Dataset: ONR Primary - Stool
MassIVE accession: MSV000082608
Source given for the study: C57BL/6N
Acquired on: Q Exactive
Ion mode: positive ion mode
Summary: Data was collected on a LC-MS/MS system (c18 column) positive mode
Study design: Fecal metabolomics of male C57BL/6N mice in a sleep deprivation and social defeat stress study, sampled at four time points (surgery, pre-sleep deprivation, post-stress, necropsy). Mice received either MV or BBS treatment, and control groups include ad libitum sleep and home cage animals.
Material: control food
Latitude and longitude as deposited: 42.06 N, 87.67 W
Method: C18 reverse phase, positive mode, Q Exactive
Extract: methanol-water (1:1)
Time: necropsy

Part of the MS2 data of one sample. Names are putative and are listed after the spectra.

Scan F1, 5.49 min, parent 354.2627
major, > 10 %: [100.112 [C6H14N+], 81.070 [C6H9+], 294.242 [C18H32NO2+], 95.085 [C7H11+], 67.055 [C5H7+], 109.101 [C8H13+], 354.267 [precursor], 93.070 [C7H9+], 107.085 [C8H11+], 71.086 [C5H11+], 69.070 [C5H9+], 154.123 [C9H16NO+], 57.070 [C4H9+], 121.102 [C9H13+], 83.086 [C6H11+], 277.216 [C18H29O2+], 336.252 [C20H34NO3+], 170.153 [C10H20NO+], 142.122 [C8H16NO+], 79.054 [C6H7+], 135.116 [C10H15+], 119.085 [C9H11+], 60.045 [C2H6NO+], 133.101 [C10H13+], 97.101 [C7H13+], 147.117 [C11H15+], 55.055 [C4H7+], 163.111 [C11H15O+], 172.133 [C9H18NO2+], 276.232 [C18H30NO+]]
minor, ≤ 10 %: [99.080 [C6H11O+], 128.143 [C8H18N+], 149.132 [C11H17+], 105.070 [C8H9+], 145.101 [C11H13+], 70.065 [C4H8N+]]
Scan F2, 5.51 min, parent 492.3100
major, > 10 %: [184.073 [C5H15NO4P+], 104.107 [C5H14NO+], 86.096 [C5H12N+], 492.306 [precursor]]
minor, ≤ 10 %: [125.000 [C2H6O4P+], 60.081 [C3H10N+], 474.298, 91.913, 95.086, 185.077, 81.070]
Scan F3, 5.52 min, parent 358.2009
major, > 10 %: [312.195 [C20H26NO2+], 358.201 [precursor], 294.185 [C20H24NO+], 228.102 [C14H14NO2+]]
minor, ≤ 10 %: [313.198, 182.096 [C13H12N+], 184.113 [C13H14N+], 91.054 [C7H7+], 95.086 [C7H11+], 170.096 [C12H12N+], 340.190 [C21H26NO3+], 131.049 [C9H7O+], 55.055 [C4H7+], 121.101 [C9H13+], 67.055 [C5H7+], 103.054 [C8H7+], 107.085 [C8H11+], 81.070, 80.050, 79.054, 125.096, 105.070, 97.101, 83.086]
Scan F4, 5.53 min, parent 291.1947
major, > 10 %: [291.195 [precursor], 81.070 [C6H9+], 107.049 [C7H7O+], 273.184 [C18H25O2+], 93.070 [C7H9+], 67.055 [C5H7+], 95.085 [C7H11+], 119.085 [C9H11+], 149.096 [C10H13O+], 107.085 [C8H11+], 135.080 [C9H11O+], 79.054 [C6H7+], 109.101 [C8H13+], 163.112 [C11H15O+]]
minor, ≤ 10 %: [245.190, 95.049 [C6H7O+], 91.054 [C7H7+], 109.028 [C6H5O2+], 105.070 [C8H9+], 147.080 [C10H11O+], 145.101 [C11H13+], 123.080 [C8H11O+], 131.085 [C10H11+], 137.096 [C9H13O+], 55.055 [C4H7+], 121.065 [C8H9O+], 109.065 [C7H9O+], 121.101 [C9H13+], 165.091 [C10H13O2+], 179.106 [C11H15O2+], 133.101 [C10H13+], 71.086 [C5H11+], 85.065 [C5H9O+], 111.080 [C7H11O+], 69.070 [C5H9+], 161.096 [C11H13O+]]
Scan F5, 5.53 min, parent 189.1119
major, > 10 %: [97.101 [C7H13+], 125.096 [C8H13O+], 83.086 [C6H11+], 55.055 [C4H7+], 107.085 [C8H11+], 189.112 [precursor]]
minor, ≤ 10 %: [67.055 [C5H7+], 81.070 [C6H9+], 133.101, 79.054 [C6H7+], 69.034 [C4H5O+], 135.080 [C9H11O+], 69.070 [C5H9+], 93.070 [C7H9+], 91.054 [C7H7+], 171.101 [C9H15O3+], 105.070, 119.085, 147.117, 98.104, 95.086, 153.091 [C9H13O2+], 126.099, 143.107 [C8H15O2+], 83.049 [C5H7O+], 55.018 [C3H3O+], 161.133, 171.117]
Scan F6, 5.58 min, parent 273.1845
major, > 10 %: [273.185 [precursor], 245.190 [C17H25O+], 175.112 [C12H15O+], 255.174 [C18H23O+], 105.070 [C8H9+], 145.101 [C11H13+], 161.096 [C11H13O+], 217.122 [C14H17O2+], 119.085 [C9H11+], 131.085 [C10H11+], 81.070 [C6H9+], 133.065 [C9H9O+], 93.070 [C7H9+], 133.101 [C10H13+], 171.117 [C13H15+], 157.101 [C12H13+], 95.085 [C7H11+], 91.054 [C7H7+], 199.112 [C14H15O+]]
minor, ≤ 10 %: [79.054 [C6H7+], 67.055 [C5H7+], 189.127 [C13H17O+], 227.180 [C17H23+], 159.117 [C12H15+], 147.117 [C11H15+], 117.070 [C9H9+], 107.085 [C8H11+], 147.080 [C10H11O+], 143.085 [C11H11+], 129.070 [C10H9+], 123.080 [C8H11O+], 163.112 [C11H15O+], 149.096 [C10H13O+], 185.133 [C14H17+], 55.055 [C4H7+], 107.049 [C7H7O+]]
Scan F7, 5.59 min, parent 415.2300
major, > 10 %: [125.096 [C8H13O+], 97.101 [C7H13+], 189.112 [C9H17O4+], 227.127 [C12H19O4+], 83.086 [C6H11+], 415.230 [precursor], 107.086 [C8H11+], 55.055 [C4H7+], 67.054 [C5H7+], 81.070 [C6H9+], 135.080 [C9H11O+]]
minor, ≤ 10 %: [171.101 [C9H15O3+], 93.070 [C7H9+], 79.054 [C6H7+], 69.034 [C4H5O+], 109.101 [C8H13+], 153.090 [C9H13O2+], 69.070 [C5H9+], 83.049 [C5H7O+], 397.217, 143.106, 121.101, 95.085, 111.080, 55.018, 261.222, 85.065, 105.070]
Scan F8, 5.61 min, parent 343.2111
major, > 10 %: [109.101 [C8H13+], 95.086 [C7H11+], 189.112 [C9H17O4+], 155.107 [C9H15O2+], 137.096 [C9H13O+], 125.096 [C8H13O+], 97.101 [C7H13+], 99.080 [C6H11O+], 81.070 [C6H9+], 71.086 [C5H11+], 67.054 [C5H7+], 93.070 [C7H9+], 119.086 [C9H11+], 107.085 [C8H11+], 121.101 [C9H13+], 163.112 [C11H15O+], 55.055 [C4H7+], 83.086 [C6H11+], 171.102 [C9H15O3+], 227.128 [C12H19O4+], 135.117 [C10H15+]]
minor, ≤ 10 %: [116.053, 145.101 [C11H13+], 91.054 [C7H7+], 79.054 [C6H7+], 135.080 [C9H11O+], 153.092 [C9H13O2+], 105.070 [C8H9+], 69.034 [C4H5O+], 325.208, 173.095 [C12H13O+], 69.070 [C5H9+], 71.049 [C4H7O+], 99.044 [C5H7O2+], 123.117 [C9H15+], 242.194]
Scan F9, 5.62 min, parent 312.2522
major, > 10 %: [294.242 [C18H32NO2+], 81.070 [C6H9+], 312.253 [precursor], 292.226, 95.086 [C7H11+], 67.055 [C5H7+], 83.086 [C6H11+], 93.070 [C7H9+], 97.101 [C7H13+], 69.070 [C5H9+], 109.101 [C8H13+], 121.101 [C9H13+], 107.086 [C8H11+], 277.216 [C18H29O2+], 55.055 [C4H7+], 79.054 [C6H7+], 125.096 [C8H13O+], 71.086 [C5H11+], 99.080 [C6H11O+]]
minor, ≤ 10 %: [111.080, 133.101 [C10H13+], 135.117 [C10H15+], 119.085 [C9H11+], 165.127 [C11H17O+], 147.117 [C11H15+], 295.250, 274.217, 276.230, 105.070 [C8H9+], 139.112, 91.054 [C7H7+], 140.143 [C9H18N+], 151.112 [C10H15O+], 98.096 [C6H12N+], 259.205, 189.112]
Scan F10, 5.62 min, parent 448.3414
major, > 10 %: [448.342 [precursor], 430.332 [C27H44NO3+]]
minor, ≤ 10 %: [93.070 [C7H9+], 316.264 [C21H34NO+], 431.333, 81.070 [C6H9+], 97.102 [C7H13+], 95.085 [C7H11+], 67.054 [C5H7+], 119.085 [C9H11+], 109.101 [C8H13+], 107.085 [C8H11+], 55.055 [C4H7+], 125.096 [C8H13O+], 83.086 [C6H11+], 79.054 [C6H7+], 147.080 [C10H11O+], 117.070 [C9H9+], 121.102 [C9H13+], 173.117, 277.214, 159.116, 133.101, 189.112, 69.070, 173.132, 100.076, 82.972, 380.463, 109.064, 259.200, 105.070, 71.086]
Scan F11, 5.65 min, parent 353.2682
major, > 10 %: [261.221 [C18H29O+], 81.070 [C6H9+], 95.085 [C7H11+], 67.055 [C5H7+], 121.101 [C9H13+], 109.101 [C8H13+], 93.070 [C7H9+], 135.117 [C10H15+], 107.085 [C8H11+], 149.132 [C11H17+], 243.211 [C18H27+], 123.117 [C9H15+], 173.132 [C13H17+], 353.268 [precursor], 131.085 [C10H11+], 159.117 [C12H15+], 163.148 [C12H19+], 79.054 [C6H7+], 133.101 [C10H13+], 145.101 [C11H13+], 187.148 [C14H19+], 147.117 [C11H15+], 119.085 [C9H11+], 161.132 [C12H17+], 105.070 [C8H9+], 137.132 [C10H17+]]
minor, ≤ 10 %: [91.054 [C7H7+], 83.086 [C6H11+], 117.070 [C9H9+], 262.224, 69.070 [C5H9+], 177.164 [C13H21+], 100.112, 97.101 [C7H13+], 55.055 [C4H7+], 335.257 [C21H35O3+]]
Scan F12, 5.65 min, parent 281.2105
major, > 10 %: [281.211 [precursor], 263.200 [C17H27O2+], 151.112 [C10H15O+], 71.086 [C5H11+], 67.055 [C5H7+], 81.070 [C6H9+], 99.080 [C6H11O+], 95.085 [C7H11+], 109.101 [C8H13+], 137.096 [C9H13O+], 93.070 [C7H9+], 79.054 [C6H7+], 95.049 [C6H7O+], 107.085 [C8H11+], 55.055 [C4H7+], 69.070 [C5H9+], 83.086 [C6H11+], 119.085 [C9H11+], 97.101 [C7H13+]]
minor, ≤ 10 %: [121.101 [C9H13+], 96.089, 147.117 [C11H15+], 165.127 [C11H17O+], 82.073, 125.096 [C8H13O+], 91.054 [C7H7+], 81.034 [C5H5O+], 57.070 [C4H9+], 135.117 [C10H15+], 149.096 [C10H13O+], 105.070 [C8H9+], 133.101 [C10H13+], 110.105, 264.204, 83.049 [C5H7O+], 68.058]
Scan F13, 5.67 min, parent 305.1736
major, > 10 %: [259.169 [C17H23O2+], 93.070 [C7H9+], 287.164 [C18H23O3+], 305.173 [precursor], 95.085 [C7H11+], 67.055 [C5H7+], 81.070 [C6H9+], 107.085 [C8H11+], 79.054 [C6H7+], 121.101 [C9H13+], 287.201, 135.080 [C9H11O+], 71.086 [C5H11+], 245.153 [C16H21O2+], 69.070 [C5H9+], 95.049 [C6H7O+], 139.075 [C8H11O2+], 119.085 [C9H11+], 109.065 [C7H9O+], 91.054 [C7H7+], 83.086 [C6H11+], 109.101 [C8H13+], 161.096 [C11H13O+], 179.107 [C11H15O2+]]
minor, ≤ 10 %: [149.096 [C10H13O+], 133.101 [C10H13+], 105.070 [C8H9+], 131.086 [C10H11+], 193.122 [C12H17O2+], 121.064 [C8H9O+], 171.117 [C13H15+], 145.101 [C11H13+], 147.117 [C11H15+], 55.055 [C4H7+], 151.112 [C10H15O+], 161.132 [C12H17+]]
Scan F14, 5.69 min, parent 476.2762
major, > 10 %: [335.258 [C21H35O3+], 62.060 [C2H8NO+], 95.085 [C7H11+], 81.070 [C6H9+], 67.055 [C5H7+], 93.070 [C7H9+], 109.101 [C8H13+], 304.262 [C20H34NO+], 79.054 [C6H7+], 336.262, 107.085 [C8H11+], 261.221 [C18H29O+]]
minor, ≤ 10 %: [105.070 [C8H9+], 121.101 [C9H13+], 133.101 [C10H13+], 135.117 [C10H15+], 119.086 [C9H11+], 69.070 [C5H9+], 161.133 [C12H17+], 91.054 [C7H7+], 98.984 [H4O4P+], 147.117 [C11H15+], 123.116 [C9H15+], 83.085 [C6H11+], 55.055 [C4H7+], 131.086 [C10H11+], 216.063 [C5H15NO6P+], 149.132 [C11H17+], 155.010 [C3H8O5P+], 243.210, 145.101, 163.148, 173.132, 142.026, 97.101]
Scan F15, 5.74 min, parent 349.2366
major, > 10 %: [219.174 [C15H23O+], 57.034 [C3H5O+], 93.070 [C7H9+], 119.085 [C9H11+], 105.070 [C8H9+], 81.070 [C6H9+], 91.054 [C7H7+], 131.085 [C10H11+], 133.101 [C10H13+], 349.237 [precursor], 95.085 [C7H11+], 107.085 [C8H11+], 67.055 [C5H7+], 79.054 [C6H7+], 145.101 [C11H13+], 275.200 [C18H27O2+], 121.101 [C9H13+], 117.070 [C9H9+], 135.117 [C10H15+], 109.101 [C8H13+]]
minor, ≤ 10 %: [159.117 [C12H15+], 147.117 [C11H15+], 85.065 [C5H9O+], 173.132 [C13H17+], 69.070 [C5H9+], 99.044 [C5H7O2+], 55.055 [C4H7+], 185.132 [C14H17+], 109.065 [C7H9O+], 201.163 [C15H21+], 83.086 [C6H11+], 137.096 [C9H13O+], 149.096 [C10H13O+], 220.177, 129.070 [C10H9+], 153.127 [C10H17O+]]
Scan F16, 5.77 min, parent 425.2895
major, > 10 %: [95.085 [C7H11+], 81.070 [C6H9+], 67.055 [C5H7+], 109.101 [C8H13+], 93.070 [C7H9+], 107.086 [C8H11+], 83.086 [C6H11+], 121.101 [C9H13+], 119.085 [C9H11+], 81.034 [C5H5O+], 69.070 [C5H9+], 149.132 [C11H17+], 105.070 [C8H9+], 55.055 [C4H7+], 123.117 [C9H15+], 69.034 [C4H5O+], 135.117 [C10H15+], 133.101 [C10H13+], 161.132 [C12H17+], 145.101 [C11H13+], 71.086 [C5H11+], 147.117 [C11H15+], 91.054 [C7H7+], 79.054 [C6H7+], 131.085 [C10H11+], 186.076, 57.070 [C4H9+], 97.101 [C7H13+], 97.065 [C6H9O+], 135.080 [C9H11O+], 177.163 [C13H21+], 263.237 [C18H31O+], 187.148 [C14H19+], 201.164 [C15H21+]]
minor, ≤ 10 %: [99.044 [C5H7O2+], 389.268 [C24H37O4+]]
Scan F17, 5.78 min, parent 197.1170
major, > 10 %: [81.034 [C5H5O+], 91.054 [C7H7+], 133.101 [C10H13+], 83.049 [C5H7O+], 179.107 [C11H15O2+], 69.070 [C5H9+], 105.070 [C8H9+], 67.055 [C5H7+]]
minor, ≤ 10 %: [97.065 [C6H9O+], 81.070 [C6H9+], 95.049 [C6H7O+], 197.117 [precursor], 161.096 [C11H13O+], 83.086 [C6H11+], 119.085 [C9H11+], 55.055 [C4H7+], 79.054 [C6H7+], 93.070 [C7H9+], 151.112 [C10H15O+], 107.085 [C8H11+], 109.101 [C8H13+], 143.085, 97.028 [C5H5O2+], 113.963, 95.085 [C7H11+], 135.080 [C9H11O+], 109.065 [C7H9O+], 82.037, 55.018 [C3H3O+], 69.034 [C4H5O+], 71.049 [C4H7O+], 57.034 [C3H5O+]]
Scan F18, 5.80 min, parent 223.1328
major, > 10 %: [95.049 [C6H7O+], 223.132 [precursor], 81.070 [C6H9+], 181.122 [C11H17O2+], 163.111 [C11H15O+], 95.086 [C7H11+], 93.070 [C7H9+], 145.101 [C11H13+], 109.101 [C8H13+], 67.055 [C5H7+], 107.085 [C8H11+], 121.101 [C9H13+], 119.085 [C9H11+]]
minor, ≤ 10 %: [79.054 [C6H7+], 85.028 [C4H5O2+], 135.116 [C10H15+], 217.075, 109.065 [C7H9O+], 117.069 [C9H9+], 81.034 [C5H5O+], 177.127 [C12H17O+], 121.064 [C8H9O+], 149.132 [C11H17+], 123.080 [C8H11O+], 135.080 [C9H11O+], 147.080 [C10H11O+], 163.076 [C10H11O2+], 57.070 [C4H9+], 107.049 [C7H7O+], 91.054 [C7H7+], 56.965, 133.101, 159.117, 55.055, 69.070, 131.086]

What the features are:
F1 (354.2627): Ion C20H36NO4+, likely [M+H]+ of C20H35NO4; structure open.
F2 (492.3100): Fragments are those of a lysophosphatidylcholine. Mass fits LPC 16:2, C24H46NO7P, as [M+H]+.
F3 (358.2009): Ion formula C21H28NO4+; adduct and structure open.
F4 (291.1947): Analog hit: FA 18:4 | [M+H]+ | delta +13.9793 | +O -H2. Likely C18H26O3, observed as [M+H]+. Reads as CH2 oxidized to a carbonyl. The scaffold is a hypothesis.
F5 (189.1119): Neutral formula C9H16O4 ([M+H]+); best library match Azelaic acid, SMILES O=C(O)CCCCCCCC(=O)O. Belongs to Lipids and lipid-like molecules > Fatty Acyls. May be an in-source fragment of F7.
F6 (273.1845): Ion formula C18H25O2+; adduct and structure open.
F7 (415.2300): Ion formula C21H35O8+; adduct and structure open.
F8 (343.2111): Ion formula C18H31O6+; adduct and structure open.
F9 (312.2522): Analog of FA 18:3;O; mass difference +17.0265, +H3N. Ion formula C18H34NO3+. The link is tentative.
F10 (448.3414): Ion formula C27H46NO4+; adduct and structure open.
F11 (353.2682): Ion formula C21H37O4+; adduct and structure open. Likely class: Fatty Acyls.
F12 (281.2105): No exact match. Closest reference: FA 18:2;O ([M+H-H2O]+ 279.2319), shifted by +1.9793 (+O -CH2). Ion formula C17H29O3+. The link is tentative.
F13 (305.1736): Ion formula C18H25O4+; adduct and structure open.
F14 (476.2762): lysophosphatidylethanolamine; LPE 18:3; C23H42NO7P; [M+H]+.
F15 (349.2366): Ion formula C21H33O4+; adduct and structure open.
F16 (425.2895): Ion formula C24H41O6+; adduct and structure open.
F17 (197.1170): Level 3: related to the [M+H-H2O]+ ion of Dihydrojasmonic Acid, CCCCCC1C(=O)CCC1CC(=O)O, with +O -CH2 (+1.9793 Da). That gives C11H17O3+. The formula is firmer than the structure.
F18 (223.1328): Ion formula C13H19O3+; adduct and structure open.
